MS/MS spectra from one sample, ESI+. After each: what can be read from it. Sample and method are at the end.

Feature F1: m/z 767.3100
	[357.2033 999] = C20H30NaO4+
	[519.2566 305] = C28H39O9+
	[605.2572 272] = C31H41O12+ (C4H11NaO5 lost)
	[271.0421 258] = C9H12NaO8+
	[561.2677 134] = C30H41O10+
	[227.0519 70] = C8H12NaO6+
	[289.0516 67] = C9H14NaO9+
	[185.0419 42] = C6H10NaO5+
	[357.1532 41] = C17H25O8+
What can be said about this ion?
Ion C35H52NaO17+, likely [M+Na]+ of C35H52O17; structure open. Class: Prenol lipids. tR 11.3 min.

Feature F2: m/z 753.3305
	[505.2765 999]
	[591.2776 345] = C31H43O11+ (C4H11NaO5 lost)
	[547.2867 327]
	[289.0527 140] = C9H14NaO9+
	[709.3430 78]
	[245.0630 66] = C8H14NaO7+
	[505.1920 48]
	[753.3287 45] = C35H54NaO16+ precursor
	[573.2657 41] = C29H42NaO10+ (C6H12O6 lost)
Best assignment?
Ion C35H54NaO16+, likely [M+Na]+ of C35H54O16; structure open. tR 11.4 min.

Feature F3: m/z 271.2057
	[171.1165 999] = C13H15+ (C6H12O lost)
	[227.1793 767] = C17H23+ (C2H4O lost)
	[253.1952 590] = C19H25+ (H2O lost)
	[197.1325 533] = C15H17+ (C4H10O lost)
	[107.0853 371] = C8H11+ (C11H16O lost)
	[271.2065 355] = C19H27O+ precursor
	[173.1331 355]
	[95.0851 338] = C7H11+ (C12H16O lost)
	[119.0853 308] = C9H11+ (C10H16O lost)
	[157.1003 269] = C12H13+ (C7H14O lost)
	[81.0695 242] = C6H9+ (C13H18O lost)
	[183.1160 241] = C14H15+ (C5H12O lost)
	[211.1474 240] = C16H19+ (C3H8O lost)
	[225.1641 236]
Annotation?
The ion is C19H27O+. tR 11.4 min.

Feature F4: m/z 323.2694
	[250.1802 999] = C15H24NO2+ (C4H11N lost)
	[123.1164 588] = C9H15+
	[323.2697 121] = C19H35N2O2+ precursor
	[184.1329 75] = C10H18NO2+ (C9H17N lost)
	[222.1842 67] = C14H24NO+ (C5H11NO lost)
	[81.0695 53] = C6H9+
	[250.1505 49]
Which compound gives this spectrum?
Ion C19H35N2O2+, likely [M+H]+ of C19H34N2O2; structure open. tR 11.4 min.
Ranked candidates for C19H34N2O2 [M+H]+: 0.26 CCC(C)Cc1c(C)c(O)n(C2CC(C)(C)NC(C)(C)C2)c1O; 0.13 CCCCCCC1CC(=O)N(C2CC(C)(C)NC(C)(C)C2)C1=O (in silico); 0.04 CCC(C)C1C(=O)N(C2CC(C)(C)NC(C)(C)C2)C(=O)C1(C)C; 0.57 other

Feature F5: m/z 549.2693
	[271.2056 999] = C19H27O+
	[241.1948 884] = C18H25+
	[199.1477 764] = C15H19+
	[283.2057 759]
	[227.1791 598] = C17H23+
	[225.1635 579] = C17H21+
	[239.1791 519] = C18H23+
	[201.1633 511] = C15H21+
	[133.1006 484] = C10H13+
	[253.1949 472] = C19H25+
	[243.1741 464] = C17H23O+
	[127.0384 457] = C6H7O3+
	[301.2160 451] = C20H29O2+
	[145.1007 447] = C11H13+
Identity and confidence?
The ion is C29H41O10+. tR 11.4 min.

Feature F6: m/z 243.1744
	[199.1478 999] = C15H19+ (C2H4O lost)
	[197.1322 312] = C15H17+ (C2H6O lost)
	[183.1167 206] = C14H15+ (C3H8O lost)
	[145.1005 180] = C11H13+ (C6H10O lost)
	[225.1632 149] = C17H21+ (H2O lost)
	[157.1011 135] = C12H13+ (C5H10O lost)
	[169.1006 134] = C13H13+ (C4H10O lost)
	[185.1319 96] = C14H17+ (C3H6O lost)
	[173.1324 96] = C13H17+ (C4H6O lost)
	[171.1171 91] = C13H15+ (C4H8O lost)
	[201.1636 87] = C15H21+ (C2H2O lost)
	[105.0695 86] = C8H9+ (C9H14O lost)
	[143.0855 80] = C11H11+ (C6H12O lost)
	[155.0854 71] = C12H11+ (C5H12O lost)
What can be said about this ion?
The ion is C17H23O+. tR 11.4 min.

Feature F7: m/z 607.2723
	[271.0423 999] = C9H12NaO8+
	[359.2194 653] = C22H31O4+
	[607.2732 415] = C29H44NaO12+ precursor
	[227.0523 277] = C8H12NaO6+
	[289.0531 270]
	[563.2828 186]
	[521.2700 78] = C26H42NaO9+ (C3H2O3 lost)
	[167.0310 75] = C6H8NaO4+
	[245.0616 44] = C8H14NaO7+
Annotation?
Ion C29H44NaO12+, likely [M+Na]+ of C29H44O12; structure open. Class: Prenol lipids. tR 11.4 min.

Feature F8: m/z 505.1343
	[257.0808 999] = C15H13O4+
	[171.0282 175] = C7H7O5+
	[153.0181 153] = C7H5O4+
	[257.1116 51]
	[207.1734 44]
Best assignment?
Ion C24H25O12+, likely [M+H]+ of C24H24O12; structure open. Class: Flavonoids. tR 11.4 min.
Ranked candidates for C24H24O12 [M+H]+: 0.21 O=C(O)CC(=O)OCC1OC(Oc2cc(O)c3c(c2)OC(c2ccccc2)CC3=O)C(O)C(O)C1O (in silico); 0.79 other

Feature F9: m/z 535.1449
	[287.0914 999] = C16H15O5+
	[153.0182 448] = C7H5O4+
	[171.0288 334] = C7H7O5+
	[161.0597 87] = C10H9O2+
	[135.0803 41] = C9H11O+
	[179.0339 40] = C9H7O4+
Which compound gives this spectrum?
The ion is C25H27O13+. Class: Flavonoids. tR 11.4 min.

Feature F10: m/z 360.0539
	[208.0424 999] = C10H10NO2S+ (C7H4O4 lost)
	[234.0218 795] = C11H8NO3S+ (C6H6O3 lost)
	[218.9987 108]
	[360.0539 100] = C17H14NO6S+ precursor
	[153.0179 98] = C7H5O4+
	[194.0272 62] = C9H8NO2S+ (C8H6O4 lost)
	[342.0434 61]
	[193.0190 45]
Annotation?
Ion C17H14NO6S+, likely [M+H]+ of C17H13NO6S; structure open. tR 11.6 min.

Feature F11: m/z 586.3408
	[425.3410 999] = C29H45O2+ (CH7NO6S lost)
	[471.3469 450]
	[207.1737 208] = C14H23O+
	[203.1425 160] = C14H19O+
	[443.3513 122] = C29H47O3+ (CH5NO5S lost)
	[189.1634 122] = C14H21+
	[523.3082 61] = C29H47O6S+ (CH5NO2 lost)
	[407.3290 56] = C29H43O+ (CH9NO7S lost)
	[203.1779 53] = C15H23+
	[533.2933 49]
	[127.0386 46] = C6H7O3+
	[397.1684 46]
	[185.1316 44] = C14H17+
	[199.1474 42] = C15H19+
What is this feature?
Ion C30H52NO8S+, likely [M+NH4]+ of C30H48O8S; structure open. Class: Prenol lipids. tR 11.6 min.

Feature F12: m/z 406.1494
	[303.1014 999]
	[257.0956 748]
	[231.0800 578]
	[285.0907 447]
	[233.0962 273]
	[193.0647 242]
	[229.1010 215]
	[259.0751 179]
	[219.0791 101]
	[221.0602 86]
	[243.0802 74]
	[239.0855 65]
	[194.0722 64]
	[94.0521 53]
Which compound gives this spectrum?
Unassigned. tR 11.6 min.

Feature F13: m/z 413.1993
	[333.2421 999] = C21H33O3+ (SO3 lost)
	[97.0642 603] = C6H9O+
	[297.2209 531]
	[109.0641 402] = C7H9O+
	[271.2050 370] = C19H27O+ (C2H6O5S lost)
	[201.1632 355] = C15H21+
	[315.2316 247] = C21H31O2+ (H2O4S lost)
	[253.1944 230] = C19H25+ (C2H8O6S lost)
	[279.2107 210]
	[173.1319 141] = C13H17+
	[175.1478 117] = C13H19+
	[171.1162 109] = C13H15+
	[145.1004 100] = C11H13+
	[189.1629 99] = C14H21+
What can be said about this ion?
Ion C21H33O6S+, likely [M+H]+ of C21H32O6S; structure open. Class: Steroids and steroid derivatives. tR 11.6 min.

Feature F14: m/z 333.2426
	[97.0643 999] = C6H9O+
	[109.0643 862] = C7H9O+
	[201.1633 463] = C15H21+ (C6H12O3 lost)
	[297.2212 243] = C21H29O+ (2 H2O lost)
	[271.2050 203] = C19H27O+ (C2H6O2 lost)
	[145.1007 177] = C11H13+ (C10H20O3 lost)
	[173.1321 175] = C13H17+ (C8H16O3 lost)
	[279.2108 160] = C21H27+ (3 H2O lost)
	[119.0850 156] = C9H11+
	[253.1952 154] = C19H25+ (C2H8O3 lost)
	[187.1478 146] = C14H19+ (C7H14O3 lost)
	[333.2428 142] = C21H33O3+ precursor
	[95.0849 138] = C7H11+
	[171.1165 138] = C13H15+ (C8H18O3 lost)
What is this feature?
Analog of 17alpha-hydroxyprogesterone (CC(=O)C1(O)CCC2C3CC=C4CC(=O)CCC4(C)C3CCC21C); mass difference +2.0157, +H2. Formula C21H32O3, [M+H]+. Reads as two more hydrogens (a reduced form). The link is tentative. Possibly an in-source product of F13. tR 11.6 min.

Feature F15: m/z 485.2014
	[219.1377 999] = C14H19O2+
	[147.1165 475] = C11H15+
	[201.1269 280] = C14H17O+
	[149.1319 265] = C11H17+
	[149.0598 152] = C9H9O2+
	[173.1321 143] = C13H17+
	[191.1421 99] = C13H19O+
	[207.1369 90] = C13H19O2+
	[175.1477 84] = C13H19+
	[237.1466 78]
	[119.0854 75] = C9H11+
	[170.8073 63]
	[159.1176 53]
	[133.1011 51] = C10H13+
Which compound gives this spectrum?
The ion is C23H33O11+. tR 11.7 min.

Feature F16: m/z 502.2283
	[219.1378 999] = C14H19O2+
	[147.1165 331] = C11H15+
	[237.1485 234] = C14H21O3+
	[149.1320 205] = C11H17+
	[201.1272 147] = C14H17O+
	[173.1321 86] = C13H17+
	[191.1427 78] = C13H19O+
	[127.0385 60] = C6H7O3+
	[207.1376 58] = C13H19O2+
	[175.1476 56] = C13H19+
	[159.0289 42] = C6H7O5+
	[85.0281 41] = C4H5O2+
Annotation?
Ion C23H36NO11+, likely [M+NH4]+ of C23H32O11; structure open. tR 11.7 min.

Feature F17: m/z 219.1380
	[147.1164 999] = C11H15+ (C3H4O2 lost)
	[131.0851 701] = C10H11+ (C4H8O2 lost)
	[173.1322 696] = C13H17+ (CH2O2 lost)
	[117.0694 663] = C9H9+ (C5H10O2 lost)
	[105.0694 629] = C8H9+ (C6H10O2 lost)
	[119.0851 604] = C9H11+ (C5H8O2 lost)
	[91.0538 557] = C7H7+ (C7H12O2 lost)
	[145.1008 530] = C11H13+ (C3H6O2 lost)
	[159.1165 504] = C12H15+ (C2H4O2 lost)
	[133.1007 472] = C10H13+ (C4H6O2 lost)
	[149.0594 431] = C9H9O2+ (C5H10 lost)
	[201.1276 269] = C14H17O+ (H2O lost)
	[131.0489 204] = C9H7O+ (C5H12O lost)
	[159.0801 192] = C11H11O+ (C3H8O lost)
Best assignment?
The ion is C14H19O2+. tR 11.7 min.

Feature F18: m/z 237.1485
	[147.1165 999] = C11H15+ (C3H6O3 lost)
	[119.0851 501] = C9H11+ (C5H10O3 lost)
	[159.1164 350] = C12H15+ (C2H6O3 lost)
	[105.0694 329] = C8H9+ (C6H12O3 lost)
	[149.0593 325] = C9H9O2+ (C5H12O lost)
	[173.1321 230] = C13H17+ (CH2O2 + H2O lost)
	[131.0850 163] = C10H11+ (C4H10O3 lost)
	[149.1320 146] = C11H17+ (C3H4O3 lost)
	[93.0695 138] = C7H9+ (C7H12O3 lost)
	[201.1274 131] = C14H17O+ (2 H2O lost)
	[131.0488 118]
	[117.0694 115] = C9H9+ (C5H12O3 lost)
	[145.1010 110] = C11H13+ (C3H8O3 lost)
	[91.0536 102] = C7H7+ (C7H14O3 lost)
Best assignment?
Ion C14H21O3+, likely [M+H]+ of C14H20O3; structure open. tR 11.7 min.

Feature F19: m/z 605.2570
	[357.2032 999] = C20H30NaO4+
	[271.0422 236] = C9H12NaO8+
	[605.2555 128] = C29H42NaO12+ precursor
	[575.2451 81] = C28H40NaO11+ (CH2O lost)
	[531.2554 75] = C27H40NaO9+ (C2H2O3 lost)
	[561.2660 75] = C28H42NaO10+ (CO2 lost)
	[289.0518 72] = C9H14NaO9+
	[327.1914 46] = C19H28NaO3+
	[227.0528 46] = C8H12NaO6+
What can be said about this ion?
Ion C29H42NaO12+, likely [M+Na]+ of C29H42O12; structure open. Class: Prenol lipids. tR 11.8 min.

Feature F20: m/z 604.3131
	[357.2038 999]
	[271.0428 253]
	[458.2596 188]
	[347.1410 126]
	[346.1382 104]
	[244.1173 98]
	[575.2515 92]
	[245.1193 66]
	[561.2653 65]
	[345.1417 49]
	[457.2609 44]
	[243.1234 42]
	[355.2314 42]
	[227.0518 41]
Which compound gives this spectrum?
Unknown. tR 11.8 min.

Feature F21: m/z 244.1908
	[180.1743 999] = C12H22N+ (CH2O2 + H2O lost)
	[83.0851 764] = C6H11+ (C7H15NO3 lost)
	[95.0851 701] = C7H11+ (C6H15NO3 lost)
	[163.1478 599] = C12H19+ (CH7NO3 lost)
	[81.0695 593] = C6H9+ (C7H17NO3 lost)
	[107.0852 555] = C8H11+ (C5H15NO3 lost)
	[97.1007 543] = C7H13+ (C6H13NO3 lost)
	[121.1008 505] = C9H13+ (C4H13NO3 lost)
	[93.0694 378] = C7H9+ (C6H17NO3 lost)
	[124.1117 229] = C8H14N+ (C5H12O3 lost)
	[97.0644 228] = C6H9O+ (C7H17NO2 lost)
	[111.0800 212] = C7H11O+ (C6H15NO2 lost)
	[131.0853 154] = C10H11+ (C3H15NO3 lost)
	[138.1274 150] = C9H16N+ (C4H10O3 lost)
Best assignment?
The ion is C13H26NO3+. Class: Fatty Acyls. tR 11.9 min.

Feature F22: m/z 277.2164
	[93.0695 999] = C7H9+ (C11H20O2 lost)
	[81.0695 684] = C6H9+ (C12H20O2 lost)
	[107.0851 616] = C8H11+ (C10H18O2 lost)
	[95.0850 460] = C7H11+ (C11H18O2 lost)
	[135.1164 435] = C10H15+ (C8H14O2 lost)
	[121.1008 340] = C9H13+ (C9H16O2 lost)
	[119.0851 329] = C9H11+ (C9H18O2 lost)
	[105.0694 327] = C8H9+ (C10H20O2 lost)
	[147.1163 327] = C11H15+ (C7H14O2 lost)
	[133.1007 324] = C10H13+ (C8H16O2 lost)
	[277.2168 320] = C18H29O2+ precursor
	[91.0539 305] = C7H7+ (C11H22O2 lost)
	[163.1117 289] = C11H15O+ (C7H14O lost)
	[109.1007 253] = C8H13+ (C10H16O2 lost)
Best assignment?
The ion is C18H29O2+. tR 11.9 min.

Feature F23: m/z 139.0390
	[95.0487 999] = C6H7O+ (CO2 lost)
	[121.0280 509] = C7H5O2+ (H2O lost)
	[111.0437 204] = C6H7O2+ (CO lost)
	[121.0392 172]
	[105.0443 146]
Annotation?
Ion C7H7O3+, likely [M+H]+ of C7H6O3; structure open. Class: Benzene and substituted derivatives. tR 12.0 min.
Ranked candidates for C7H6O3 [M+H]+: 0.20 4-Hydroxybenzoic acid, O=C(O)c1ccc(O)cc1; 0.12 3-hydroxybenzoic acid, O=C(O)c1cccc(O)c1; 0.03 Salicylic acid, O=C(O)c1ccccc1O; 0.65 other

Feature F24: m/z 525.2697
	[277.2159 999] = C18H29O2+
	[175.1479 903] = C13H19+
	[259.2054 849] = C18H27O+
	[133.1009 701] = C10H13+
	[137.0958 492] = C9H13O+
	[121.1009 466] = C9H13+
	[203.1427 446] = C14H19O+
	[151.1115 352] = C10H15O+
	[201.1637 221] = C15H21+
	[135.1165 216] = C10H15+
	[241.1946 183] = C18H25+
	[217.1588 163] = C15H21O+
	[109.1009 163] = C8H13+
	[119.0852 158] = C9H11+
What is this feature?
The ion is C27H41O10+. tR 12.0 min.

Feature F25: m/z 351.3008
	[278.2112 999] = C17H28NO2+ (C4H11N lost)
	[123.1164 560] = C9H15+
	[351.2992 190] = C21H39N2O2+ precursor
	[212.1643 141] = C12H22NO2+ (C9H17N lost)
	[310.6807 61]
	[130.9464 51]
What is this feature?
Ion C21H39N2O2+, likely [M+H]+ of C21H38N2O2; structure open. tR 12.1 min.
Ranked candidates for C21H38N2O2 [M+H]+: 0.23 CCCCCCCCC1CC(=O)N(C2CC(C)(C)NC(C)(C)C2)C1=O; 0.05 CCC1C(=O)N(C2CC(C)(C)NC(C)(C)C2)C(=O)C1C(C)(CC)CC; 0.04 CCC(C)(C)CC1C(=O)N(C2CC(C)(C)NC(C)(C)C2)C(=O)C1(C)C; 0.68 other

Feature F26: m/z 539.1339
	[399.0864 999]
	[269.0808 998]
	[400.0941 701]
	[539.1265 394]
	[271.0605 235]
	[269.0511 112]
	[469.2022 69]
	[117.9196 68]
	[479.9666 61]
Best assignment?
No annotation. tR 12.2 min.

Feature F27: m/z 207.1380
	[121.0644 999] = C8H9O+ (C5H10O lost)
	[95.0487 931] = C6H7O+ (C7H12O lost)
	[107.0487 930] = C7H7O+ (C6H12O lost)
	[123.0436 715] = C7H7O2+ (C6H12 lost)
	[161.0958 391] = C11H13O+ (C2H6O lost)
	[135.0800 367] = C9H11O+ (C4H8O lost)
	[151.0749 260] = C9H11O2+ (C4H8 lost)
	[115.9636 213]
	[149.0959 207] = C10H13O+ (C3H6O lost)
	[116.9714 203]
	[146.0723 199] = C10H10O+•
	[105.0695 188] = C8H9+ (C5H10O2 lost)
	[133.0643 186] = C9H9O+ (C4H10O lost)
	[137.0593 142] = C8H9O2+ (C5H10 lost)
Annotation?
The ion is C13H19O2+. tR 12.2 min.

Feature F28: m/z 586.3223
	[257.2261 999] = C19H29+
	[127.0384 574] = C6H7O3+
	[85.0279 358] = C4H5O2+
	[159.0283 231] = C6H7O5+
	[105.0176 227] = C3H5O4+
	[275.2372 206]
	[145.0489 198] = C6H9O4+
	[109.0278 196] = C6H5O2+
	[97.0278 168] = C5H5O2+
	[231.0495 155] = C9H11O7+
	[175.1477 145] = C13H19+
	[321.2432 123] = C23H31N+•
	[161.1322 88] = C12H17+
	[99.0436 80] = C5H7O2+
What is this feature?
Ion C29H48NO11+, likely [M+NH4]+ of C29H44O11; structure open. tR 12.3 min.

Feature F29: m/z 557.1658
	[177.0543 999] = C10H9O3+
	[145.0278 198] = C9H5O2+
	[169.0489 191] = C8H9O4+
Best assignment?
The ion is C28H29O12+. Class: Cinnamic acids and derivatives. tR 12.4 min.

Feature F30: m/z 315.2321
	[255.2106 999] = C19H27+ (C2H4O2 lost)
	[147.1165 236] = C11H15+ (C10H16O2 lost)
	[133.1007 188] = C10H13+ (C11H18O2 lost)
	[159.1163 171] = C12H15+ (C9H16O2 lost)
	[199.1478 158] = C15H19+ (C6H12O2 lost)
	[107.0849 144] = C8H11+
	[119.0850 141] = C9H11+ (C12H20O2 lost)
	[145.1010 127] = C11H13+ (C10H18O2 lost)
	[173.1323 117] = C13H17+ (C8H14O2 lost)
	[227.1794 107] = C17H23+ (C4H8O2 lost)
	[161.1317 101] = C12H17+ (C9H14O2 lost)
	[81.0697 75] = C6H9+
	[171.1167 57] = C13H15+ (C8H16O2 lost)
	[121.1015 54] = C9H13+ (C12H18O2 lost)
Best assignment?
The ion is C21H31O2+. tR 12.4 min.

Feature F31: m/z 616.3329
	[333.2423 999] = C21H33O3+
	[255.2106 287] = C19H27+
	[127.0383 218] = C6H7O3+
	[105.0177 145] = C3H5O4+
	[85.0278 128] = C4H5O2+
	[145.0491 122] = C6H9O4+
	[97.0278 97] = C5H5O2+
	[159.0287 91] = C6H7O5+
	[109.0279 78] = C6H5O2+
	[273.2208 65] = C19H29O+
	[315.2336 61]
	[99.0436 54] = C5H7O2+
	[87.0074 44] = C3H3O3+
Best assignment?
Ion C30H50NO12+, likely [M+NH4]+ of C30H46O12; structure open. Class: Prenol lipids. tR 12.4 min.

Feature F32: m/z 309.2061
	[111.0436 999] = C6H7O2+ (C12H22O2 lost)
	[99.0435 180] = C5H7O2+
	[83.0486 169] = C5H7O+
	[97.0642 109] = C6H9O+
	[109.1006 109] = C8H13+
	[95.0848 104] = C7H11+
	[95.0484 101] = C6H7O+
	[161.0960 85] = C11H13O+ (C7H16O3 lost)
	[119.0854 73] = C9H11+ (C9H18O4 lost)
	[107.0486 71] = C7H7O+
	[107.0850 67] = C8H11+
	[123.0800 52] = C8H11O+ (C10H18O3 lost)
	[175.1120 46] = C12H15O+ (C6H14O3 lost)
	[137.0951 45] = C9H13O+ (C9H16O3 lost)
Best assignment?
The ion is C18H29O4+. tR 12.5 min.

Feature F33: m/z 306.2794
	[306.2789 999] = C20H36NO+ precursor
	[98.0594 118] = C5H8NO+
	[95.0849 51] = C7H11+
	[81.0694 44] = C6H9+
	[219.1745 33] = C15H23O+ (C5H13N lost)
	[222.1845 28] = C14H24NO+ (C6H12 lost)
	[208.1703 25]
	[203.2499 23]
	[196.1693 23] = C12H22NO+ (C8H14 lost)
	[182.1550 22]
	[236.1987 22]
	[109.1006 22] = C8H13+ (C12H23NO lost)
	[112.0751 20] = C6H10NO+ (C14H26 lost)
What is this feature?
Ion C20H36NO+, likely [M+H]+ of C20H35NO; structure open. tR 12.5 min.

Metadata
Species: Sorghum bicolor
Acquired on: Orbitrap Fusion
Sample: material: root; method: HSS T3 reversed-phase LC, positive ESI, Orbitrap Fusion; strain: accession PI29
Title: Sorghum Root Metabolomics
Keywords: Sorghum, root, plant
